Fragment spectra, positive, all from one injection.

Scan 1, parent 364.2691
312.224: 7
311.221: 30 C18H31O4+ (loss of 2 H2O + NH3)
294.213: 24
293.210: 100 C18H29O3+ (loss of H9NO3)
293.179: 5
276.203: 15
275.200: 60 C18H27O2+ (loss of H11NO4)
275.132: 4
265.216: 9 C17H29O2+ (loss of CH9NO4)
257.189: 10
247.205: 4 C17H27O+
239.179: 5
177.054: 4
173.134: 5
173.119: 6
167.107: 8 C10H15O2+
159.117: 6 C12H15+
153.091: 7 C9H13O2+
149.096: 5 C10H13O+
147.117: 8 C11H15+
147.046: 5
145.101: 7 C11H13+
139.114: 4
135.117: 6 C10H15+
133.101: 9 C10H13+
131.086: 5 C10H11+
121.101: 11 C9H13+
119.086: 5 C9H11+
109.101: 12 C8H13+
107.085: 7 C8H11+
95.085: 13 C7H11+
93.070: 8 C7H9+
81.070: 14 C6H9+
79.054: 4 C6H7+
69.070: 5 C5H9+
67.054: 8 C5H7+
Interpretation: Likely formula C18H34O6 ([M+NH4]+, ion C18H38NO6+). Class: Fatty Acyls. Elutes at 3.8 min.
Candidates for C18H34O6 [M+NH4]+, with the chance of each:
  0.46 Phloionic acid, O=C(O)CCCCCCCC(O)C(O)CCCCCCCC(=O)O
  0.54 something else

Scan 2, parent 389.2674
389.270: 16 C24H37O4+ precursor
372.261: 36
371.258: 99 C24H35O3+ (loss of H2O)
355.263: 26
354.250: 23
353.247: 78 C24H33O2+ (loss of 2 H2O)
336.240: 10
335.236: 24 C24H31O+ (loss of 3 H2O)
245.153: 9 C16H21O2+
225.164: 9 C17H21+
211.148: 12 C16H19+
197.133: 16 C15H17+
185.133: 8 C14H17+
173.135: 11
167.034: 11 C8H7O4+
161.132: 10 C12H17+
159.117: 25 C12H15+
157.101: 12 C12H13+
149.023: 100 C8H5O3+
147.117: 12 C11H15+
145.101: 20 C11H13+
135.119: 9
133.101: 12 C10H13+
131.086: 9 C10H11+
123.082: 8
121.103: 13
119.086: 13 C9H11+
109.101: 11 C8H13+
107.085: 17 C8H11+
105.070: 10 C8H9+
101.060: 10 C5H9O2+
95.085: 17 C7H11+
93.070: 11 C7H9+
81.070: 18 C6H9+
71.086: 19 C5H11+
57.070: 13 C4H9+
Interpretation: Ion formula C24H37O4+; adduct and structure open. Class: Steroids and steroid derivatives. Elutes at 3.8 min.

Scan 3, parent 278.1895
278.190: 100 C20H24N+ precursor
234.136: 11
233.132: 44 C18H17+ (loss of C2H7N)
219.112: 1
218.109: 7
205.101: 7 C16H13+ (piece *C=C1c2ccccc2CCc2ccccc21)
204.094: 2
193.102: 2 C15H13+ (loss of C5H11N)
192.089: 3
191.086: 16 C15H11+ (loss of C5H13N)
179.085: 4 C14H11+ (loss of C6H13N)
178.078: 3
156.089: 1
155.085: 8 C12H11+
141.070: 1 C11H9+
129.070: 3 C10H9+
118.073: 3
117.070: 31 C9H9+
106.073: 3
105.070: 34 C8H9+
92.058: 3
91.054: 40 C7H7+ benzyl/tropylium
84.081: 10 C5H10N+
58.066: 4 C3H8N+ dimethyliminium
Interpretation: C20H23N, seen as [M+H]+. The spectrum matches Amitriptyline, CN(C)CCC=C1c2ccccc2CCc2ccccc21 (MSI level 2). Class: Dibenzocycloheptenes. Elutes at 3.8 min.

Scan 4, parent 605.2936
588.298: 15
587.299: 23
561.318: 9
464.229: 17
463.216: 17 C22H31N4O7+
462.203: 51
437.226: 35
436.224: 88
340.144: 18 C22H18N3O+
339.134: 60 C19H19N2O4+
338.124: 30 C16H20NO7+
337.118: 41 C19H17N2O4+
314.157: 26
313.153: 58
312.144: 34
311.138: 98 C18H19N2O3+
305.153: 16 C21H21O2+
303.170: 36 C17H23N2O3+
301.159: 24 C22H21O+
299.144: 25 C22H19O+
298.130: 12
297.123: 42 C17H17N2O3+
291.175: 31 C21H23O+
289.157: 13
287.140: 11 C16H19N2O3+
278.189: 28 C20H24N+
273.163: 20 C21H21+
271.144: 60 C16H19N2O2+
180.102: 100 C10H14NO2+
166.086: 98 C9H12NO2+
164.071: 71 C9H10NO2+
148.076: 78 C9H10NO+
124.076: 67 C7H10NO+
86.097: 35 C5H12N+
72.081: 13 C4H10N+
70.066: 14 C4H8N+
Interpretation: Likely formula C33H40N4O7 ([M+H]+, ion C33H41N4O7+). Class: Tetrapyrroles and derivatives. Elutes at 3.8 min.

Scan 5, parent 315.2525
297.242: 12 C18H33O3+ (loss of H2O)
280.235: 22
279.231: 100 C18H31O2+ (loss of 2 H2O)
262.224: 7
261.221: 29 C18H29O+ (loss of 3 H2O)
243.210: 13 C18H27+ (loss of H8O4)
187.148: 6
173.132: 9 C13H17+
161.132: 13 C12H17+
159.117: 8 C12H15+
149.133: 9 C11H17+
147.117: 14 C11H15+
145.101: 8 C11H13+
137.133: 11 C10H17+
135.117: 20 C10H15+
133.101: 13 C10H13+
131.086: 8 C10H11+
123.117: 28 C9H15+
121.101: 24 C9H13+
119.086: 10 C9H11+
109.101: 48 C8H13+
107.086: 18 C8H11+
105.070: 8 C8H9+
97.101: 11 C7H13+
97.065: 6 C6H9O+
96.089: 6
95.085: 69 C7H11+
93.070: 17 C7H9+
91.054: 6 C7H7+
83.086: 12 C6H11+
81.070: 64 C6H9+
79.054: 9 C6H7+
71.049: 7 C4H7O+
69.070: 19 C5H9+
67.055: 31 C5H7+
55.055: 6 C4H7+
Interpretation: Likely formula C18H34O4 ([M+H]+, ion C18H35O4+). Elutes at 3.8 min.
Candidates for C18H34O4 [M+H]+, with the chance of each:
  0.10 18-hydroxy-(9,10)-epoxy-octadecanoate, O=C(O)CCCCCCCC1OC1CCCCCCCCO
  0.90 something else

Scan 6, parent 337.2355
320.232: 89
319.235: 30
301.220: 29
219.177: 36
181.086: 47 C10H13O3+
177.055: 52 C10H9O3+
161.135: 23
153.091: 89 C9H13O2+
149.133: 38 C11H17+
147.119: 35
145.103: 26
137.098: 31
135.117: 48 C10H15+
135.082: 28
133.102: 38 C10H13+
125.096: 56 C8H13O+
125.060: 36 C7H9O2+
123.117: 64 C9H15+
121.101: 62 C9H13+
119.086: 46 C9H11+
109.101: 71 C8H13+
109.066: 43 C7H9O+
107.086: 81 C8H11+
105.070: 35 C8H9+
97.102: 26 C7H13+
97.066: 30 C6H9O+
95.085: 94 C7H11+
95.049: 33 C6H7O+
93.070: 67 C7H9+
83.085: 40 C6H11+
81.070: 100 C6H9+
79.055: 26 C6H7+
69.070: 58 C5H9+
67.055: 30 C5H7+
57.071: 27 C4H9+
55.055: 23 C4H7+
Interpretation: Ion formula C20H33O4+; adduct and structure open. Elutes at 3.8 min.

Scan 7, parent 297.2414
297.242: 14 C18H33O3+ precursor
280.235: 24
279.231: 100 C18H31O2+ (loss of H2O)
262.224: 8
261.221: 35 C18H29O+ (loss of 2 H2O)
243.210: 14 C18H27+ (loss of 3 H2O)
173.132: 9
161.132: 15 C12H17+
159.117: 7 C12H15+
149.133: 11 C11H17+
147.117: 13 C11H15+
145.101: 8 C11H13+
137.133: 12 C10H17+
135.117: 23 C10H15+
133.101: 13 C10H13+
133.065: 10 C9H9O+
131.086: 9 C10H11+
123.117: 25 C9H15+
121.101: 25 C9H13+
119.086: 9 C9H11+
109.101: 47 C8H13+
107.086: 20 C8H11+
107.049: 8 C7H7O+
105.070: 7 C8H9+
97.101: 14 C7H13+
97.065: 7 C6H9O+
95.086: 75 C7H11+
93.070: 18 C7H9+
85.065: 8 C5H9O+
83.086: 15 C6H11+
81.070: 66 C6H9+
79.054: 10 C6H7+
71.049: 7 C4H7O+
69.070: 20 C5H9+
67.055: 36 C5H7+
55.055: 7 C4H7+
Interpretation: Ion formula C18H33O3+; adduct and structure open. Elutes at 3.8 min.

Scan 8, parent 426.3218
374.277: 32
373.274: 100 C24H37O3+ (loss of 2 H2O + NH3)
356.266: 19
355.263: 59 C24H35O2+ (loss of H9NO3)
337.252: 6 C24H33O+ (loss of H11NO4)
319.242: 4
261.184: 14
259.169: 5
247.169: 13
231.174: 7 C16H23O+
229.159: 3
225.164: 5 C17H21+
213.164: 8 C16H21+
211.148: 8 C16H19+
207.138: 8 C13H19O2+
199.148: 4 C15H19+
185.133: 3
175.148: 3
173.133: 4
161.132: 11 C12H17+
159.117: 9 C12H15+
151.112: 3
147.117: 11 C11H15+
145.101: 7 C11H13+
135.117: 5 C10H15+
133.101: 9 C10H13+
131.086: 3
121.101: 6 C9H13+
119.086: 7 C9H11+
109.101: 4 C8H13+
107.086: 10 C8H11+
105.070: 4 C8H9+
101.060: 3
95.085: 6 C7H11+
93.070: 4
81.070: 5 C6H9+
Interpretation: cholic acid, CC(CCC(=O)O)C1CCC2C3C(O)CC4CC(O)CCC4(C)C3CC(O)C12C or a close isomer (C24H40O5, [M+NH4]+). Class: Steroids and steroid derivatives. Elutes at 3.8 min.
Candidates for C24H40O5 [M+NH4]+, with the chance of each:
  0.44 cholic acid, CC(CCC(=O)O)C1CCC2C3C(O)CC4CC(O)CCC4(C)C3CC(O)C12C
  0.10 Muricholic acid, CC(CCC(=O)O)C1CCC2C3C(O)C(O)C4CC(O)CCC4(C)C3CCC12C
  0.07 CC(CCC(=O)O)C1C(O)CC2C3C(O)CC4CCCCC4(C)C3CC(O)C21C
  0.05 CC(CCC(=O)O)C1CC(O)C2C3CCC4CC(O)CCC4(C)C3C(O)CC12C
  0.04 1,3,12-Trihydroxycholan-24-oic acid, CC(CCC(=O)O)C1CCC2C3CCC4CC(O)CC(O)C4(C)C3CC(O)C12C
  0.30 something else

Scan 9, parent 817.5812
374.277: 28
373.273: 100 C24H37O3+
356.266: 13
355.263: 48 C24H35O2+
337.252: 5 C24H33O+
261.184: 12 C17H25O2+
259.169: 4 C17H23O2+
247.169: 11 C16H23O2+
231.174: 5 C16H23O+
225.163: 4 C17H21+
213.164: 5 C16H21+
211.148: 6 C16H19+
207.138: 4 C13H19O2+
199.148: 3
161.132: 6 C12H17+
159.117: 7 C12H15+
147.117: 7 C11H15+
145.101: 5 C11H13+
135.117: 3
133.101: 6 C10H13+
121.101: 3
119.086: 4 C9H11+
107.085: 7 C8H11+
Interpretation: Ion formula C48H81O10+; adduct and structure open. Class: Steroids and steroid derivatives. Elutes at 3.9 min.
Candidates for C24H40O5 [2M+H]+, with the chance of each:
  0.30 cholic acid, CC(CCC(=O)O)C1CCC2C3C(O)CC4CC(O)CCC4(C)C3CC(O)C12C
  0.70 something else

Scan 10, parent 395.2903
378.283: 14
377.280: 49 C22H37N2O3+ (loss of H2O)
360.273: 10
359.269: 36 C22H35N2O2+ (loss of 2 H2O)
331.246: 6
330.242: 20 C21H32NO2+ (loss of CH7NO2)
273.184: 7
272.127: 4
255.174: 5
245.190: 10 C17H25O+
227.183: 5
175.114: 5
175.075: 6 C11H11O2+
163.077: 8
159.117: 5 C12H15+
157.101: 4
151.075: 6 C9H11O2+
147.080: 8 C10H11O+
145.101: 4
133.103: 4
131.086: 4
123.118: 4
121.101: 5 C9H13+
119.086: 4
109.101: 8 C8H13+
107.086: 5 C8H11+
95.085: 7 C7H11+
93.070: 4
88.076: 16 C4H10NO+
87.092: 54 C4H11N2+
81.070: 12 C6H9+
71.069: 4
70.065: 100 C4H8N+
69.071: 4 C5H9+
67.055: 10 C5H7+
58.066: 5 C3H8N+
Interpretation: Likely formula C22H38N2O4 ([M+H]+, ion C22H39N2O4+). Elutes at 3.9 min.

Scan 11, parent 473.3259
473.329: 48 C29H45O5+ precursor
447.346: 28
437.307: 26 C29H41O3+ (loss of 2 H2O)
219.141: 30
217.159: 43 C15H21O+
203.143: 34 C14H19O+
201.164: 52 C15H21+
199.148: 43 C15H19+
191.143: 39 C13H19O+
189.164: 46 C14H21+
189.128: 35 C13H17O+
187.148: 67 C14H19+
185.133: 64 C14H17+
177.127: 52 C12H17O+
175.149: 48 C13H19+
173.132: 84 C13H17+
171.117: 54 C13H15+
163.148: 32 C12H19+
161.132: 99 C12H17+
159.117: 100 C12H15+
157.101: 40 C12H13+
149.133: 32 C11H17+
149.096: 33 C10H13O+
147.117: 85 C11H15+
145.101: 83 C11H13+
135.117: 57 C10H15+
133.101: 95 C10H13+
131.086: 37 C10H11+
121.101: 81 C9H13+
119.086: 80 C9H11+
109.101: 71 C8H13+
107.086: 88 C8H11+
105.070: 49 C8H9+
95.085: 98 C7H11+
93.070: 52 C7H9+
81.070: 59 C6H9+
Interpretation: Ion formula C29H45O5+; adduct and structure open. Elutes at 3.9 min.

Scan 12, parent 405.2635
405.265: 11 C24H37O5+ precursor
388.254: 16
387.253: 28 C24H35O4+ (loss of H2O)
371.257: 16
370.245: 31
369.242: 100 C24H33O3+ (loss of 2 H2O)
353.246: 22
352.235: 28
351.232: 87 C24H31O2+ (loss of 3 H2O)
341.247: 20 C23H33O2+ (loss of CH2O2 + H2O)
333.220: 27 C24H29O+ (loss of H8O4)
324.246: 24
323.236: 71 C23H31O+ (loss of CH6O4)
307.205: 11
279.231: 26
229.158: 35 C16H21O+
227.143: 29 C16H19O+
213.164: 28 C16H21+
209.133: 50 C16H17+
199.148: 20 C15H19+
171.117: 14 C13H15+
159.117: 17 C12H15+
157.101: 13 C12H13+
147.117: 18 C11H15+
145.101: 18 C11H13+
133.101: 14 C10H13+
123.080: 13 C8H11O+
121.101: 14 C9H13+
119.086: 20 C9H11+
109.101: 14 C8H13+
107.086: 20 C8H11+
105.070: 12 C8H9+
95.085: 28 C7H11+
93.070: 15 C7H9+
81.070: 24 C6H9+
74.071: 12
Interpretation: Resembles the [M+H]+ spectrum of 12-Ketolithocholic acid (CC(CCC(=O)O)C1CCC2C3CCC4CC(O)CCC4(C)C3CC(=O)C12C, m/z 391.2843); the precursor differs by +O -H2. Ion C24H37O5+, neutral C24H36O5. The formula is firmer than the structure. Elutes at 3.9 min.

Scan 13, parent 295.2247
279.231: 55
277.215: 58 C18H29O2+ (loss of H2O)
261.225: 18
177.057: 19
165.128: 16 C11H17O+
163.112: 16 C11H15O+
161.132: 18 C12H17+
151.112: 35 C10H15O+
149.134: 33
149.098: 17
147.119: 28
145.101: 21 C11H13+
135.119: 29
133.103: 48
125.096: 34 C8H13O+
123.117: 26 C9H15+
121.101: 47 C9H13+
119.086: 29 C9H11+
113.096: 49 C7H13O+
109.101: 51 C8H13+
107.087: 38 C8H11+
105.070: 26 C8H9+
99.080: 38 C6H11O+
97.102: 32 C7H13+
95.085: 86 C7H11+
93.070: 41 C7H9+
91.055: 21 C7H7+
85.101: 44 C6H13+
83.086: 25 C6H11+
81.070: 100 C6H9+
79.054: 27 C6H7+
71.086: 44 C5H11+
69.070: 33 C5H9+
67.055: 67 C5H7+
57.070: 17 C4H9+
55.055: 23 C4H7+
Interpretation: Ion formula C18H31O3+; adduct and structure open. Elutes at 3.9 min.

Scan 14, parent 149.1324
149.133: 100 C11H17+ precursor
144.982: 3
133.032: 4
126.972: 5
122.105: 4
122.019: 3
121.101: 37 C9H13+ (loss of C2H4)
121.065: 10
108.089: 5
107.086: 62 C8H11+ (loss of C3H6)
107.049: 4
105.070: 4 C8H9+ (loss of C3H8)
104.053: 5
95.085: 5 C7H11+ (loss of C4H6)
95.049: 3
94.073: 7
93.070: 82 C7H9+ (loss of C4H8)
91.054: 8 C7H7+ (loss of C4H10)
84.045: 3
83.085: 3
81.070: 32 C6H9+ (loss of C5H8)
79.054: 16 C6H7+ (loss of C5H10)
69.070: 12 C5H9+ (loss of C6H8)
67.935: 4
67.055: 9 C5H7+ (loss of C6H10)
56.050: 5
55.055: 5 C4H7+ (loss of C7H10)
Interpretation: Ion formula C11H17+; adduct and structure open. Elutes at 3.9 min.

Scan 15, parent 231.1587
204.105: 24
195.178: 4
186.160: 5
185.154: 36 C11H21O2+ (loss of CH2O2)
177.164: 9
168.147: 15
167.143: 100 C11H19O+ (loss of CH2O2 + H2O)
150.136: 16
149.133: 96 C11H17+ (loss of CH6O4)
135.117: 5 C10H15+ (loss of C2H8O4)
129.093: 5
125.134: 4
125.098: 4
123.117: 5 C9H15+
121.101: 16 C9H13+
115.075: 5 C6H11O2+
111.082: 17 C7H11O+
109.101: 13 C8H13+
107.085: 17 C8H11+
97.101: 8 C7H13+
97.065: 14 C6H9O+
95.085: 15 C7H11+
93.070: 17 C7H9+
86.097: 4
85.066: 4
83.086: 28 C6H11+
81.070: 14 C6H9+
79.055: 3
72.081: 5
71.086: 6 C5H11+
71.050: 5 C4H7O+
69.070: 22 C5H9+
67.055: 4 C5H7+
57.070: 8 C4H9+
55.055: 9 C4H7+
Interpretation: Ion formula C12H23O4+; adduct and structure open. Class: Fatty Acyls. Elutes at 3.9 min.

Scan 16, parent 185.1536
168.146: 6
167.143: 39 C11H19O+ (loss of H2O)
150.136: 18
149.132: 100 C11H17+ (loss of 2 H2O)
126.055: 4
125.133: 7 C9H17+ (loss of C2H4O2)
125.096: 10 C8H13O+ (loss of C3H8O)
123.117: 9 C9H15+ (loss of C2H6O2)
122.104: 4
121.101: 32 C9H13+ (loss of C2H8O2)
115.075: 5 C6H11O2+ (loss of C5H10)
111.080: 26 C7H11O+ (loss of C4H10O)
109.101: 23 C8H13+ (loss of C3H8O2)
108.089: 4
107.085: 43 C8H11+ (loss of C3H10O2)
101.060: 4
97.101: 16 C7H13+ (loss of C4H8O2)
97.065: 29 C6H9O+ (loss of C5H12O)
95.085: 24 C7H11+ (loss of C4H10O2)
94.073: 4
93.070: 45 C7H9+ (loss of C4H12O2)
85.101: 4 C6H13+
85.065: 8 C5H9O+
84.089: 7
83.086: 91 C6H11+
83.049: 7 C5H7O+
81.070: 31 C6H9+
79.054: 8 C6H7+
71.086: 14 C5H11+
71.049: 10 C4H7O+
70.073: 6
69.070: 87 C5H9+
67.055: 14 C5H7+
57.070: 24 C4H9+
57.034: 7 C3H5O+
55.055: 29 C4H7+
Interpretation: Ion formula C11H21O2+; adduct and structure open. Elutes at 3.9 min.

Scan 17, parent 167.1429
167.143: 73 C11H19O+ precursor
150.136: 16
149.132: 100 C11H17+ (loss of H2O)
125.096: 7 C8H13O+ (loss of C3H6)
123.117: 14 C9H15+ (loss of C2H4O)
121.101: 29 C9H13+ (loss of C2H6O)
121.065: 4
111.080: 24 C7H11O+ (loss of C4H8)
109.101: 26 C8H13+ (loss of C3H6O)
108.089: 5
107.085: 43 C8H11+ (loss of C3H8O)
102.970: 4
97.101: 11 C7H13+ (loss of C4H6O)
97.065: 18 C6H9O+ (loss of C5H10)
95.085: 31 C7H11+ (loss of C4H8O)
94.073: 3
93.070: 52 C7H9+ (loss of C4H10O)
85.065: 8 C5H9O+ (loss of C6H10)
84.960: 16
84.089: 4
83.086: 55 C6H11+ (loss of C5H8O)
83.049: 6 C5H7O+ (loss of C6H12)
81.070: 37 C6H9+ (loss of C5H10O)
79.054: 9 C6H7+ (loss of C5H12O)
71.049: 12 C4H7O+ (loss of C7H12)
70.074: 4
69.070: 61 C5H9+ (loss of C6H10O)
67.055: 17 C5H7+
57.070: 7 C4H9+
57.034: 10 C3H5O+
55.055: 24 C4H7+
Interpretation: Ion formula C11H19O+; adduct and structure open. Elutes at 3.9 min.

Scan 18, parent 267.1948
250.192: 13
250.155: 11
249.188: 54
249.152: 49
231.174: 13 C16H23O+ (loss of 2 H2O)
221.153: 8 C14H21O2+ (loss of C2H6O)
213.164: 11 C16H21+ (loss of 3 H2O)
163.075: 20
153.091: 9 C9H13O2+
151.112: 16 C10H15O+
149.096: 7 C10H13O+
149.060: 22
147.117: 11 C11H15+
137.096: 26 C9H13O+
135.117: 16 C10H15+
135.080: 6 C9H11O+
133.101: 18 C10H13+
131.087: 7
124.049: 8
123.082: 7
123.044: 100 C7H7O2+
121.101: 41 C9H13+
119.086: 13 C9H11+
109.101: 8 C8H13+
107.085: 18 C8H11+
105.070: 6 C8H9+
97.101: 5 C7H13+
95.085: 15 C7H11+
93.070: 18 C7H9+
91.055: 8 C7H7+
83.086: 14 C6H11+
81.070: 16 C6H9+
79.054: 10 C6H7+
69.070: 8 C5H9+
67.054: 10 C5H7+
55.055: 5 C4H7+
Interpretation: Ion formula C16H27O3+; adduct and structure open. Elutes at 3.9 min.

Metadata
Sample origin: Mus musculus
Acquired on: Q-Exactive
Preparation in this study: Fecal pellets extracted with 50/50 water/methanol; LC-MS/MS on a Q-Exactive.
Setting: In chamber
Latitude and longitude as deposited: 32.84 N, 117.26 W
Treatment: intermittent hypoxia (IHH)
Time: collection 1
Extract: 50/50 water/methanol
Medium: high-fat diet
Dose: 4 weeks
Cage: 9
Genotype: LDLR knockout
Material: feces
Project: Mouse Fecal Metabolites
